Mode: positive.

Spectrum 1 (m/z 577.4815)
67.054,581 "C5H7+"; 69.070,348 "C5H9+"; 81.070,1000 "C6H9+"; 83.086,385 "C6H11+"
95.086,937 "C7H11+"; 97.101,343 "C7H13+"; 109.101,614 "C8H13+"; 121.101,221 "C9H13+"
123.117,395 "C9H15+"; 147.117,207 "C11H15+"; 263.237,219 "C18H31O+"; 279.232,612 "C18H31O2+"
299.258,253 "C18H35O3+"; 306.279,251
-> Ion formula probably C36H65O5+. This ion alone may not settle the call. Estimated probability 0.72. tR 597 s.

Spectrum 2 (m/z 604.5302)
62.060,304 "C2H8NO+"; 69.070,32; 81.070,48 "C6H9+"; 95.086,49 "C7H11+"
109.101,35; 293.211,35; 306.279,196 "C20H36NO+"; 307.283,56
308.295,1000 "C20H38NO+"; 309.301,97; 322.274,84 "C20H36NO2+"; 323.278,54
324.289,56 "C20H38NO2+"; 326.305,291 "C20H40NO2+"
-> Level 4: C38H70NO4+. tR 596 s.

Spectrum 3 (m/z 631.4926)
67.054,361 "C5H7+"; 71.086,526 "C5H11+"; 81.070,529 "C6H9+"; 93.070,404 "C7H9+"
95.086,459 "C7H11+"; 99.080,510 "C6H11O+"; 107.086,279 "C8H11+"; 135.117,341 "C10H15+"
161.132,289 "C12H17+"; 179.143,803 "C12H19O+"; 277.216,1000 "C18H29O2+"; 337.274,619 "C21H37O3+"
351.253,551 "C21H35O4+"; 613.482,938 "C39H65O5+ (H2O lost)"
-> The ion is C39H67O6+. Likely class: Glycerolipids. Estimated probability 0.97. tR 598 s.

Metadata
MS platform: Q Exactive
Method: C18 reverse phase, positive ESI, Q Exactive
Run type: pooled QC
Title: Chemical and Genetic Fungal Diversity
Accession: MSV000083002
